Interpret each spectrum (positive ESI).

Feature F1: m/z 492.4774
95.0866:8[C7H11+] 101.0793:6 109.1090:7 193.0838:8 224.2396:13[C15H30N+] 236.2380:100[C16H30N+] 237.2200:11[C16H29O+] 237.2449:7 252.2699:9[C17H34N+] 254.2467:8[C16H32NO+] 255.2505:7 264.2687:57[C18H34N+] 265.2716:21 282.2805:11[C18H36NO+] 365.1881:7 435.1701:6 450.3523:7 492.4823:6[C32H62NO2+ (precursor)]
ID: Cer 32:1;O2, C32H63NO3, [M+H-H2O]+; ceramide by its class-specific fragments. RT = 681 s

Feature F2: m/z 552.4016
104.1097:24 123.0838:4 137.0590:7[C8H9O2+] 166.0821:4 184.0732:100 185.0716:6 195.1044:4 199.0349:4[C5H12O6P+] 304.0181:4 334.2460:6 357.1898:4 378.4026:7 379.4270:5[C27H55+ (CH4NO7P lost)] 409.3324:4[C25H45O4+ (C3H14NO3P lost)] 441.3865:4 475.3114:4 534.4113:6 552.4020:33[C28H59NO7P+ (precursor)]
ID: C28H59NO7P+; most likely C28H58NO7P as [M+H]+. No structure assigned. Class: Glycerophospholipids. RT = 489 s

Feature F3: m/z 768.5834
146.9820:2 184.0739:100 185.0764:3 563.5385:5 627.5341:4 629.5438:3 709.5104:13[C39H75NaO7P+ (C3H9N lost)] 710.5165:6 711.5126:2 766.5588:2 768.5803:13[C42H84NNaO7P+ (precursor)]
ID: Precursor ion composition C42H84NNaO7P+; no structure assigned. RT = 611 s

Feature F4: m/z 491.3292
87.0278:5[C4H7S+] 103.0594:6[C5H11S+] 116.0516:13[C5H10NS+] 120.0809:22[C8H10N+] 129.0746:6[C7H13S+] 166.0881:9 174.0921:7[C11H12NO+] 206.0619:13 240.2678:29[C16H34N+] 252.2707:5[C17H34N+] 255.2150:7[C16H31S+] 281.2278:6 298.2585:100[C18H36NS+ (C10H11NO3 lost)] 299.2600:11 300.2663:7 388.3178:12[C25H42NO2+ (C3H5NOS lost)] 474.3073:7[C28H44NO3S+ (NH3 lost)] 491.3293:16[C28H47N2O3S+ (precursor)]
ID: C28H47N2O3S+; most likely C28H46N2O3S as [M+H]+. No structure assigned. Class: Carboxylic acids and derivatives. RT = 570 s.
Structure candidates for C28H46N2O3S [M+H]+, most likely first: 0.19 CCCCCCCCCCCCCCCC1NC(C(=O)NC(Cc2ccccc2)C(=O)O)CS1 (in silico); 0.81 other

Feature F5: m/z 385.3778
118.9216:6 151.1567:11 226.2542:7[C15H32N+ (C8H17NO2 lost)] 238.2549:6[C16H32N+ (C7H17NO2 lost)] 311.3065:6[C19H39N2O+ (C4H10O lost)] 313.2007:5 324.2759:5 324.3251:100[C21H42NO+ (C2H7NO lost)] 325.3250:22[C20H41N2O+ (C3H8O lost)] 326.3391:17[C21H44NO+ (C2H5NO lost)] 342.2772:7 357.2378:7 363.2117:5
ID: Composition C23H49N2O2+; not identified further. RT = 476 s

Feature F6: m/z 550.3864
86.0997:3 104.1097:18 125.0017:4 184.0743:100 185.0778:6 258.1129:2 532.3770:5[C28H55NO6P+ (H2O lost)] 550.3874:12[C28H57NO7P+ (precursor)]
ID: Composition C28H57NO7P+; not identified further. Class: Glycerophospholipids. RT = 453 s

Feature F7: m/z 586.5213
107.0867:2 252.2699:9[C17H34N+] 264.2688:100[C18H34N+] 265.2730:21 266.2771:3 282.2810:20[C18H36NO+] 283.2849:3 287.2386:2 529.3644:2 568.5063:4
ID: C38H68NO3+; most likely C38H67NO3 as [M+H]+. No structure assigned. Class: Sphingolipids. RT = 682 s

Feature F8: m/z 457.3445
85.0292:5[C4H5O2+] 86.0993:9 95.0860:5[C7H11+] 116.0551:10 132.1054:5 140.1061:15[C8H14NO+] 172.0801:6[C8H14NOS+] 173.0794:6 238.2536:11[C16H32N+] 240.2689:22[C16H34N+] 241.2706:7 264.2735:7 281.2278:24[C18H33S+ (C7H16N2O3 lost)] 298.2554:100[C18H36NS+ (C7H13NO3 lost)] 299.2602:10 308.3293:10[C21H42N+ (C4H7NO3S lost)] 354.3385:17[C22H44NO2+ (C3H5NOS lost)] 355.3355:5
ID: C25H49N2O3S+; most likely C25H48N2O3S as [M+H]+. No structure assigned. Class: Carboxylic acids and derivatives. RT = 559 s

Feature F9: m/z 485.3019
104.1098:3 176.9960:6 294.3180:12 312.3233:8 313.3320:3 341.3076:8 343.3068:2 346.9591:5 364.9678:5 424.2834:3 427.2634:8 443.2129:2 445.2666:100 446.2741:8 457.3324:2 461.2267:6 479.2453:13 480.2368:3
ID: Unknown. RT = 455 s

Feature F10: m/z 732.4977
99.0846:3 184.0742:100 185.0788:3 307.2951:5 308.3062:3 309.2579:3 337.2691:10 338.2788:7[C17H41NO3P+] 339.2867:28[C21H39O3+] 340.2921:13 392.2853:6 393.2893:4 495.2582:4 588.5256:3 589.5569:7 608.3940:3 687.4406:4 688.4442:6
ID: ether phosphatidylcholine; PC O-34:8; C42H70NO7P; [M+H]+. RT = 784 s

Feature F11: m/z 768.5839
146.9832:4 164.0100:4 184.0744:100 563.5372:5 564.5434:2 585.5146:4 627.5305:4 628.5400:3 709.5128:22[C39H75NaO7P+ (C3H9N lost)] 710.5187:9 711.5229:3 766.5601:4 768.5813:24[C42H84NNaO7P+ (precursor)]
ID: Best formula C42H84NO7P as [M+Na]+; not identified further. RT = 642 s

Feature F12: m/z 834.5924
146.9828:6 184.0741:87 236.2370:44[C16H30N+] 237.2406:7 252.2687:6[C17H34N+] 254.2459:7[C16H32NO+] 264.2690:82[C18H34N+] 265.2711:13 282.2801:8[C18H36NO+] 474.4644:20[C32H60NO+] 475.4674:7 492.4762:100[C32H62NO2+] 493.4790:35 651.5312:7 816.5839:19[C44H82NO12+ (H2O lost)] 817.5799:13 832.5823:6 834.5943:11[C44H84NO13+ (precursor)]
ID: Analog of Hex2Cer 34:1;O2; mass difference -28.0313, -C2H4. Ion C44H84NO13+, neutral C44H83NO13. The link is tentative. RT = 580 s

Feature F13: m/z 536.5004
236.2366:4 250.2528:13[C17H32N+] 256.2606:2 262.2521:100[C18H32N+] 263.2554:17 264.2659:4 280.2621:15[C18H34NO+] 282.2759:4
ID: C34H66NO3+; most likely C34H65NO3 as [M+H]+. No structure assigned. Class: Sphingolipids. RT = 686 s

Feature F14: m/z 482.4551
95.0867:7[C7H11+] 109.1050:5 123.1185:6[C9H15+] 150.9416:8 189.0179:6 195.1007:8 224.2388:8[C15H30N+] 236.2384:65[C16H30N+] 252.2725:10 254.2520:13 264.2690:100[C18H34N+] 265.2724:11 269.2596:5 282.2786:7[C18H36NO+] 283.2805:7 301.2866:6 339.2956:10 464.4555:6
ID: Fragments are those of a ceramide. Mass fits Cer 30:1;O2, C30H59NO3, as [M+H]+. RT = 628 s

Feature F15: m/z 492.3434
98.1007:2 98.9870:4 109.1044:4 155.0113:10 320.3303:100[C22H42N+ (C3H9O6P lost)] 321.3335:28 338.3415:33[C22H44NO+ (C3H7O5P lost)] 339.3448:7 418.3070:7[C22H45NO4P+ (C3H6O2 lost)] 474.3293:4 492.3406:5[C25H51NO6P+ (precursor)]
ID: Composition C25H51NO6P+; not identified further. Class: Glycerophospholipids. RT = 462 s

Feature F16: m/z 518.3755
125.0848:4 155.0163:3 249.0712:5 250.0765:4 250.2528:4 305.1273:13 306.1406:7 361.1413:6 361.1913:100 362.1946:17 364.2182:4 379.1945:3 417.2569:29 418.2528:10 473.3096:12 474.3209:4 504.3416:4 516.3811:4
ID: No annotation. RT = 587 s

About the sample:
Organism or sample type: Homo sapiens
MS platform: maXis
Sample: material: sputum; extract: ethyl acetate and methanol; method: Bruker maXis Impact II, C18 reversed-phase LC-MS/MS; clinical group: cystic fibrosis
Study: Longitudinal CF Sputum Samples
